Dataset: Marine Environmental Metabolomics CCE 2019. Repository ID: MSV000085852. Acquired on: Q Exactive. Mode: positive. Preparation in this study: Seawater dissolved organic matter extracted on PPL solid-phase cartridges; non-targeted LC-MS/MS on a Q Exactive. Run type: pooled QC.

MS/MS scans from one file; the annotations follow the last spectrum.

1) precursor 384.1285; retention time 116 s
384.1263 ... 58 C17H22NO9+ precursor
367.1448 ... 46
367.1024 ... 100 C17H19O9+ (loss of NH3)
366.1632 ... 71
366.1136 ... 75
349.0906 ... 81
348.1104 ... 54
331.1177 ... 43
321.1003 ... 43
252.0720 ... 48 C8H14NO8+
2) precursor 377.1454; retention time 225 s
377.1446 ... 100 C17H21N4O6+ precursor
359.1609 ... 3
359.1165 ... 6
331.1186 ... 5
313.1122 ... 5
243.0876 ... 97
216.0770 ... 7 C11H10N3O2+
172.0871 ... 8 C10H10N3+
99.0445 ... 6 C5H7O2+
81.0342 ... 3 C5H5O+
3) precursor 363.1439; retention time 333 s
363.1443 ... 100 C19H23O7+ precursor
345.1714 ... 46
345.1337 ... 54 C19H21O6+ (loss of H2O)
327.1598 ... 39
317.1389 ... 44 C18H21O5+ (loss of CH2O2)
299.1644 ... 43
299.1284 ... 52 C18H19O4+ (loss of CH2O2 + H2O)
281.1537 ... 30
271.1332 ... 42 C17H19O3+ (loss of C2H4O4)
229.1220 ... 31 C15H17O2+
4) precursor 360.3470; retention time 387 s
360.3469 ... 57 C21H46NO3+ precursor
342.3366 ... 54 C21H44NO2+ (loss of H2O)
342.1721 ... 8
324.3260 ... 100 C21H42NO+ (loss of 2 H2O)
306.3165 ... 8 C21H40N+ (loss of 3 H2O)
294.3154 ... 13
109.1016 ... 13 C8H13+
95.0859 ... 19 C7H11+
83.0861 ... 8 C6H11+
81.0705 ... 21 C6H9+
5) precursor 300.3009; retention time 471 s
300.3008 ... 100 C17H38N3O+ precursor
283.1536 ... 16
229.2274 ... 22 C13H29N2O+ (loss of C4H9N)
146.1651 ... 17 C7H20N3+
137.1326 ... 15 C10H17+
129.1389 ... 15 C7H17N2+
112.1125 ... 20 C7H14N+
95.0861 ... 20 C7H11+
81.0705 ... 60 C6H9+
75.0924 ... 20 C3H11N2+
6) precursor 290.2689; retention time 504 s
290.2690 ... 100 C16H36NO3+ precursor
273.1486 ... 17
272.2582 ... 17 C16H34NO2+ (loss of H2O)
272.1695 ... 4
255.1380 ... 10
227.1431 ... 3
224.2376 ... 9 C15H30N+ (loss of CH6O3)
198.2217 ... 30 C13H28N+ (loss of C3H8O3)
186.2219 ... 7 C12H28N+
81.0703 ... 4 C6H9+
7) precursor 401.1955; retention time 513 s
401.1947 ... 100 C23H29O6+ precursor
383.2281 ... 22
383.1826 ... 23
171.1168 ... 23 C13H15+
135.0809 ... 17 C9H11O+
131.0860 ... 17 C10H11+
119.0861 ... 20 C9H11+
107.0861 ... 19 C8H11+
95.0863 ... 19 C7H11+
81.0706 ... 20 C6H9+
8) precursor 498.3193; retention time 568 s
498.3171 ... 21 C23H49NO8P+ precursor
448.2838 ... 9 C22H43NO6P+ (loss of CH6O2)
184.0735 ... 95 C5H15NO4P+
125.0003 ... 12 C2H6O4P+
121.1013 ... 5 C9H13+
107.0861 ... 6 C8H11+
104.1075 ... 100 C5H14NO+
95.0861 ... 6 C7H11+
86.0970 ... 21 C5H12N+
81.0706 ... 5 C6H9+
9) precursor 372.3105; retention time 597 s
372.3111 ... 50 C21H42NO4+ precursor
355.1927 ... 11
337.1796 ... 10
269.2675 ... 12
119.0860 ... 10 C9H11+
109.1018 ... 10 C8H13+
99.0446 ... 23 C5H7O2+
95.0861 ... 11 C7H11+
93.0704 ... 10 C7H9+
85.0291 ... 100 C4H5O2+
10) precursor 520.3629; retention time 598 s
520.3636 ... 28 C30H50NO6+ precursor
236.1494 ... 4 C10H22NO5+
184.0734 ... 100 C9H12O4+•
135.0805 ... 9 C9H11O+
125.0000 ... 6
121.1013 ... 2
104.1075 ... 4 C5H14NO+
95.0861 ... 2
86.0970 ... 12 C5H12N+
81.0706 ... 3
11) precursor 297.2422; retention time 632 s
279.2318 ... 100 C18H31O2+ (loss of H2O)
135.1168 ... 30 C10H15+
123.1170 ... 26 C9H15+
121.1014 ... 44 C9H13+
119.0857 ... 25 C9H11+
109.1015 ... 61 C8H13+
107.0858 ... 34 C8H11+
95.0860 ... 71 C7H11+
95.0495 ... 30 C6H7O+
81.0705 ... 62 C6H9+
12) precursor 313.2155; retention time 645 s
313.2162 ... 94 C21H29O2+ precursor
197.1323 ... 21 C15H17+
149.0235 ... 42
143.0855 ... 21 C11H11+
133.1010 ... 22
121.1015 ... 28 C9H13+
109.1017 ... 28 C8H13+
95.0860 ... 45 C7H11+
91.0548 ... 100 C7H7+
81.0706 ... 33 C6H9+

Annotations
1 (384.1285): Composition C17H22NO9+; not identified further.
2 (377.1454): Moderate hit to Riboflavin, O=c1nc(O)c2nc3cc(C)c(C)cc3n(CC(O)C(O)C(O)CO)c-2n1; C17H20N4O6 as [M+H]+. The formula is firmer than the structure. Belongs to Organoheterocyclic compounds / Pteridines and derivatives.
3 (363.1439): Composition C19H23O7+; not identified further.
4 (360.3470): C21H46NO3+; most likely C21H45NO3 as [M+H]+. No structure assigned.
5 (300.3009): C17H38N3O+; most likely C17H37N3O as [M+H]+. No structure assigned.
6 (290.2689): C16H36NO3+; most likely C16H35NO3 as [M+H]+. No structure assigned.
Possible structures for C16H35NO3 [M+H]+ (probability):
  2-(dodecylamino)-2-(hydroxymethyl)propane-1,3-diol, CCCCCCCCCCCCNC(CO)(CO)CO 0.31
  CCCCCCCCCCCCNCC(O)C(O)CO (in silico) 0.03
  something else 0.66
7 (401.1955): Composition C23H29O6+; not identified further.
8 (498.3193): C23H49NO8P+; most likely C23H48NO8P as [M+H]+. No structure assigned. Likely class: Glycerophospholipids.
9 (372.3105): Composition C21H42NO4+; not identified further.
10 (520.3629): Level 4: C30H50NO6+.
11 (297.2422): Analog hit: FA 18:2;O3 | [M+H-H2O]+ | delta -13.9793 | +H2 -O. Ion formula C18H33O3+. Treat the relationship as a lead only.
12 (313.2155): Composition C21H29O2+; not identified further.
